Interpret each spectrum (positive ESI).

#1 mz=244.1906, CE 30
70.065:4 81.070:10[C6H9+] 83.086:8[C6H11+] 95.085:7[C7H11+] 97.101:5[C7H13+] 100.076:3 107.086:5[C8H11+] 111.080:3 120.081:5[C8H10N+] 121.101:5[C9H13+] 163.148:26[C12H19+] 173.132:6[C13H17+] 180.175:43[C12H22N+] 181.159:15[C12H21O+] 198.185:13[C12H24NO+] 208.169:41[C13H22NO+] 209.153:5[C13H21O2+] 226.180:100[C13H24NO2+]
-> C13H26NO3+; most likely C13H25NO3 as [M+H]+. No structure assigned. Class: Fatty Acyls. Retention 267 s.
Ranked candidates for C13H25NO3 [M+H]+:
- 13-amino-13-oxotridecanoic acid, NC(=O)CCCCCCCCCCCC(=O)O (in silico), p=0.21
- other, p=0.79

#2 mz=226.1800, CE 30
67.054:12[C5H7+] 81.070:33[C6H9+] 83.086:37[C6H11+] 93.070:11[C7H9+] 95.085:28[C7H11+] 97.101:22[C7H13+] 100.112:45[C6H14N+] 107.085:20[C8H11+] 116.972:11 121.101:16[C9H13+] 124.112:10[C8H14N+] 163.148:54[C12H19+] 173.133:15[C13H17+] 180.175:100[C12H22N+] 181.159:25[C12H21O+] 198.185:20[C12H24NO+] 208.169:38[C13H22NO+] 226.180:67[precursor]
-> Composition C13H24NO2+; not identified further. Retention 267 s.

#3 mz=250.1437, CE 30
56.910:2 57.070:15[C4H9+] 85.065:13[C5H9O+] 120.081:100[C8H10N+] 121.085:2 149.060:2 166.086:92[C9H12NO2+] 167.089:3 203.883:2 226.897:7
-> Composition C14H20NO3+; not identified further. Class: Carboxylic acids and derivatives. Retention 268 s.

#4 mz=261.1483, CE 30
70.065:6 86.060:3 120.081:16 136.076:4 157.101:4[C12H13+] 171.117:3 196.088:5 197.096:4 197.132:6[C15H17+] 199.149:12[C15H19+] 201.092:9[C13H13O2+] 207.117:10[C16H15+] 214.099:29[C14H14O2+•] 215.107:6[C14H15O2+] 225.127:88[C16H17O+] 243.106:4 243.138:100[C16H19O2+] 244.143:3
-> Precursor ion composition C16H21O3+; no structure assigned. Retention 269 s.

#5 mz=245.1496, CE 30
69.070:2 70.065:11[C4H8N+] 72.081:11[C4H10N+] 86.097:2 98.060:2 100.076:5[C5H10NO+] 116.973:2 120.081:13[C8H10N+] 128.071:2 131.081:3 135.044:3 181.134:3 181.178:4 199.120:3 199.144:100[C10H19N2O2+] 209.172:2 217.134:3 227.183:7
-> C11H21N2O4+; most likely C11H20N2O4 as [M+H]+. No structure assigned. Class: Carboxylic acids and derivatives. Retention 269 s.

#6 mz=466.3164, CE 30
74.893:7 76.039:15[C2H6NO2+] 79.055:7 89.060:7 90.902:7 158.081:16[C7H12NO3+ (piece *C(C)CCC(O)=NCC(=O)O)] 199.147:8[C15H19+] 209.132:25[C16H17+] 213.164:18[C16H21+] 215.174:8 227.142:15[C16H19O+] 241.194:10 243.173:7 262.782:6 319.244:49 337.253:89[C24H33O+] 357.684:7 412.285:100[C26H38NO3+]
-> [M+H]+ of glycocholic acid (C26H43NO6); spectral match. CC(CCC(O)=NCC(=O)O)C1CCC2C3C(O)CC4CC(O)CCC4(C)C3CC(O)C12C. Belongs to Steroids and steroid derivatives. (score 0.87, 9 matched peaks). Retention 271 s.

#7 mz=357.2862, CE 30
60.056:1 70.065:4[C4H8N+] 112.087:4[C5H10N3+] 113.071:2[C5H9N2O+] 114.103:2[C5H12N3+] 115.087:6[C5H11N2O+] 115.964:3 116.071:5[C5H10NO2+] 130.098:1[C5H12N3O+] 158.092:19[C6H12N3O2+] 175.119:15[C6H15N4O2+] 200.201:1[C12H26NO+] 254.247:1[C16H32NO+] 297.254:3[C17H33N2O2+] 298.238:11[C17H32NO3+] 339.275:2[C18H35N4O2+] 340.259:18[C18H34N3O3+] 357.286:100[precursor]
-> [M+H]+, C18H36N4O3, CCCCCCCCCCCC(=O)NC(CCCNC(=N)N)C(=O)O, Arg-C12:0 [level 2] The spectrum does not place double bonds or branches. Compound class: Organic acids and derivatives > Carboxylic acids and derivatives. Retention 272 s.

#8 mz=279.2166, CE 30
57.070:22[C4H9+] 59.049:87[C3H7O+] 69.070:100[C5H9+] 71.086:9[C5H11+] 81.070:25[C6H9+] 85.065:15[C5H9O+] 87.080:47[C5H11O+] 95.085:25[C7H11+] 109.101:10[C8H13+] 120.081:25 145.122:27[C8H17O2+] 149.023:30 233.128:42
-> Level 4: C14H30O5 | [M+H]+. Retention 273 s.

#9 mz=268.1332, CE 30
121.065:34[C8H9O+] 129.037:1 131.049:100[C9H7O+] 133.101:3 136.062:2 192.205:1 268.134:7[precursor]
-> Composition C17H18NO2+; not identified further. Class: Cinnamic acids and derivatives. Retention 273 s.

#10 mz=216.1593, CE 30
86.096:63[C5H12N+] 97.982:2 128.107:88[C7H14NO+ (piece *CN(CCCC)C(C)=O)] 133.930:13 151.940:3 170.118:100[C9H16NO2+] 174.150:13[C9H20NO2+] 174.957:5 198.112:2 216.160:3[precursor]
-> C11H21NO3, seen as [M+H]+; assigned to Ethyl 3-(N-butylacetamido)propionate, CCCCN(CCC(=O)OCC)C(C)=O. Class: Carboxylic acids and derivatives. Retention 273 s.
Ranked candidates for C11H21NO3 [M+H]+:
- Ethyl 3-(N-butylacetamido)propionate, CCCCN(CCC(=O)OCC)C(C)=O, p=0.96
- other, p=0.04

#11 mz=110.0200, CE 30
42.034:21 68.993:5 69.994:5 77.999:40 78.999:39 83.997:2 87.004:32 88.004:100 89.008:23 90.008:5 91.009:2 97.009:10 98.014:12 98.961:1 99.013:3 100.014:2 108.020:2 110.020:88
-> Unknown. Retention 277 s.

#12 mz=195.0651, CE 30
45.033:14[C2H5O+] 89.060:36 92.966:4 93.070:3 113.940:5 119.086:3 121.101:10 125.965:3 126.972:4 131.950:2 133.086:8 135.116:2 136.046:4 137.096:11 149.132:3 154.967:5 163.039:100[C9H7O3+] 177.128:6
-> C10H11O4+; most likely C10H10O4 as [M+H]+. No structure assigned. Retention 277 s.

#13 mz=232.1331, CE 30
203.093:1 204.102:48[C12H14NO2+] 205.106:1 217.110:2 232.133:100[precursor]
-> Composition C14H18NO2+; not identified further. Retention 278 s.

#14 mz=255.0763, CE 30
209.071:22[C13H9N2O+] 227.081:100[C13H11N2O2+] 228.086:1 237.035:2 237.066:73[C14H9N2O2+] 238.070:1 250.097:11 255.076:98[precursor]
-> C14H11N2O3+; most likely C14H10N2O3 as [M+H]+. No structure assigned. Retention 278 s.
Ranked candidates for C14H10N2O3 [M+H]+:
- 9H-Pyrido(3,4-b)indole-3-carboxylic acid, 1-acetyl-, CC(=O)c1nc(C(=O)O)cc2c1[nH]c1ccccc12, p=0.18
- other, p=0.82

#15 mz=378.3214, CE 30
58.065:1[C3H8N+] 86.060:1 87.044:1 118.086:2[C5H12NO2+] 130.086:1[C6H12NO2+] 132.102:2[C6H14NO2+] 148.097:1 206.139:1 210.134:3[C8H20NO5+] 272.258:1 286.274:23[C17H36NO2+] 287.277:1 290.269:1[C16H36NO3+] 360.307:2 378.321:100[precursor]
-> Composition C20H44NO5+; not identified further. Retention 278 s.

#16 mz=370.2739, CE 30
70.065:2[C4H8N+] 86.096:28[C5H12N+] 89.059:3 126.128:30[C8H16N+] 128.143:28[C8H18N+] 185.132:2[C14H17+] 213.127:5[C15H17O+] 225.127:3[C16H17O+] 225.163:4[C17H21+] 250.135:3 251.179:2 253.159:18[C18H21O+] 261.165:3 279.175:15 297.142:2 297.185:52[C20H25O2+] 352.263:18[C24H34NO+] 370.274:100[precursor]
-> Best ion formula, uncertain: C24H36NO2+. Retention 278 s.

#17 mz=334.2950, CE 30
57.070:1 58.065:1[C3H8N+] 74.060:1[C3H8NO+] 86.060:2[C4H8NO+] 88.076:1[C4H10NO+] 104.071:1[C4H10NO2+] 118.086:1 162.112:1[C7H16NO3+] 166.107:4[C6H16NO4+] 242.248:17[C15H32NO+] 254.248:1 286.274:6[C17H36NO2+] 316.284:1[C18H38NO3+] 334.295:100[precursor]
-> C18H40NO4+; most likely C18H39NO4 as [M+H]+. No structure assigned. Class: Organonitrogen compounds. Retention 279 s.
Ranked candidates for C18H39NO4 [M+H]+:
- CCCCCCCCCCCC[N+]([O-])(CCO)CCOCCO (in silico), p=0.12
- 3-[2,3-dihydroxypropyl(dodecyl)amino]propane-1,2-diol, CCCCCCCCCCCCN(CC(O)CO)CC(O)CO, p=0.11
- other, p=0.77

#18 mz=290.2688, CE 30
56.049:2[C3H6N+] 57.070:1[C4H9+] 58.065:2[C3H8N+] 71.086:1[C5H11+] 74.060:4[C3H8NO+] 85.101:1 86.060:1 88.076:1[C4H10NO+] 118.086:2[C5H12NO2+] 122.081:7[C4H12NO3+] 242.248:21[C15H32NO+] 272.258:2[C16H34NO2+] 290.268:100[precursor]
-> C16H36NO3+; most likely C16H35NO3 as [M+H]+. No structure assigned. Class: Organonitrogen compounds. Retention 279 s.
Ranked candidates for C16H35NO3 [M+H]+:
- N,N-bis(2-hydroxyethyl)dodecan-1-amine oxide, CCCCCCCCCCCC[N+]([O-])(CCO)CCO, p=0.49
- other, p=0.51

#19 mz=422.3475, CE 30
70.065:1[C4H8N+] 86.039:1 89.060:4 100.075:1[C5H10NO+] 130.086:1[C6H12NO2+] 133.085:1 150.970:1 176.127:1[C8H18NO3+] 250.166:1[C11H24NO5+] 254.160:2[C10H24NO6+] 286.274:11[C17H36NO2+] 316.284:1[C18H38NO3+] 330.300:10[C19H40NO3+] 352.680:1 404.341:1 422.348:100[precursor]
-> Composition C22H48NO6+; not identified further. Retention 279 s.
Ranked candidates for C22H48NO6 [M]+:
- CCCCCCCCCCCC[N+](CCOCCO)(CC(O)CO)CC(O)CO (in silico), p=0.16
- other, p=0.84

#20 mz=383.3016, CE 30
60.055:1 70.065:6[C4H8N+] 95.085:1[C7H11+] 99.044:1[C5H7O2+] 112.087:4[C5H10N3+] 113.071:2[C5H9N2O+] 114.102:1[C5H12N3+] 115.087:6[C5H11N2O+] 116.070:6[C5H10NO2+] 130.098:1[C5H12N3O+] 158.092:22[C6H12N3O2+] 175.119:15[C6H15N4O2+] 320.269:1[C19H34N3O+] 323.269:2[C19H35N2O2+] 324.253:12[C19H34NO3+] 365.291:2[C20H37N4O2+] 366.275:15[C20H36N3O3+] 383.301:100[precursor]
-> C20H39N4O3+; most likely C20H38N4O3 as [M+H]+. No structure assigned. Class: Carboxylic acids and derivatives. Retention 280 s.

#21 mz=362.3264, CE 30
88.076:1 102.091:1 256.263:26[C16H34NO+] 257.267:1 300.290:16[C18H38NO2+] 301.294:1 344.316:3[C20H42NO3+] 362.326:100[precursor]
-> C20H44NO4+; most likely C20H43NO4 as [M+H]+. No structure assigned. Class: Organonitrogen compounds. Retention 280 s.
Ranked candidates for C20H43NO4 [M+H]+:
- CCCCCCCCCCCCN(CCOCCO)CCOCCO, p=0.36
- other, p=0.64

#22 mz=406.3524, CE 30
89.060:2 300.290:37[C18H38NO2+] 300.331:2 301.290:1 344.316:18[C20H42NO3+] 406.353:100[precursor]
-> C22H48NO5+; most likely C22H47NO5 as [M+H]+. No structure assigned. Retention 281 s.
Ranked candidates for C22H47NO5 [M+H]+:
- CCCCCCCCCCCCN(CCOCCO)CCOCCOCCO, p=0.49
- other, p=0.51

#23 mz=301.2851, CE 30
57.070:1 72.081:3 86.096:19[C5H12N+] 128.143:100[C8H18N+] 130.160:1 174.149:1 228.195:12[C13H26NO2+] 301.286:3[precursor]
-> C17H37N2O2+; most likely C17H36N2O2 as [M+H]+. No structure assigned. Class: Carboxylic acids and derivatives. Retention 282 s.

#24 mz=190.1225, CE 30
69.070:1 70.065:8[C4H8N+] 71.073:2 91.054:2 105.070:1 118.065:2 119.073:54[C8H9N+•] 120.081:6[C8H10N+] 130.065:1 131.085:4[C10H11+] 145.101:1 148.112:1 155.085:1 157.088:2 162.128:2[C11H16N+] 172.112:21[C12H14N+] 173.096:1 190.122:100[precursor]
-> Composition C12H16NO+; not identified further. Retention 282 s.
Ranked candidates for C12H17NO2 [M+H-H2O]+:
- CC(=O)C(C)NCC(O)c1ccccc1 (in silico), p=0.16
- other, p=0.84

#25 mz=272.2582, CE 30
86.060:2 100.076:5[C5H10NO+] 230.140:1 254.248:100[C16H32NO+] 255.250:2 272.258:45[precursor]
-> Composition C16H34NO2+; not identified further. May be an in-source fragment. Retention 283 s.

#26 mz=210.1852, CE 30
58.990:1 70.066:1[C4H8N+] 77.894:1 86.096:3[C5H12N+] 106.086:2 122.096:1[C8H12N+] 126.091:4[C7H12NO+] 210.185:100[precursor]
-> Composition C13H24NO+; not identified further. Retention 284 s.

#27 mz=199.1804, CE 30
72.045:3 74.096:100[C4H12N+] 83.085:3 100.076:31[C5H10NO+] 114.971:3 117.102:3 125.072:1 135.945:1 153.102:3 154.042:6 158.961:1 181.097:2 199.180:49[precursor]
-> C11H23N2O+; most likely C11H22N2O as [M+H]+. No structure assigned. Class: Organic carbonic acids and derivatives. Retention 285 s.
Ranked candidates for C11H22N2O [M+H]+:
- 3-cyclohexyl-1,1-diethylurea, CCN(CC)C(=O)NC1CCCCC1, p=0.20
- other, p=0.80

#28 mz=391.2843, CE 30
80.903:5 89.060:12 105.070:8[C8H9+] 109.101:6[C8H13+] 135.117:10[C10H15+] 147.116:7[C11H15+] 159.117:20[C12H15+] 161.133:13[C12H17+] 173.134:8 177.128:5[C12H17O+] 199.148:6[C15H19+] 270.278:10 271.284:7 319.242:6[C24H31+] 337.253:33[C24H33O+] 344.197:6 355.262:100[C24H35O2+] 373.272:15
-> Composition C24H39O4+; not identified further. Class: Steroids and steroid derivatives. Retention 286 s.

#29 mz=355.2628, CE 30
109.102:4[C8H13+] 115.964:6 121.102:5[C9H13+] 133.102:4[C10H13+] 135.117:6[C10H15+] 147.117:9[C11H15+] 159.117:24[C12H15+] 161.133:13[C12H17+] 173.132:8[C13H17+] 181.122:4[C11H17O2+] 185.133:8[C14H17+] 199.148:9[C15H19+] 207.137:4[C13H19O2+] 213.164:6[C16H21+] 254.203:4[C19H26+•] 319.241:6[C24H31+] 337.253:17[C24H33O+] 355.263:100[precursor]
-> Composition C24H35O2+; not identified further. Class: Steroids and steroid derivatives. May be an in-source fragment. Retention 287 s.

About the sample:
Organism: Lacticaseibacillus casei
Instrument: Thermo Orbitrap Exploris 120
Material: bacterial cells
Medium: MRS
Treatment: hydrogen peroxide oxidative stress
Method: positive ion mode, reversed phase
Dose: 1.5 mM
Genotype: evolved strain
Time: 2 hours
Data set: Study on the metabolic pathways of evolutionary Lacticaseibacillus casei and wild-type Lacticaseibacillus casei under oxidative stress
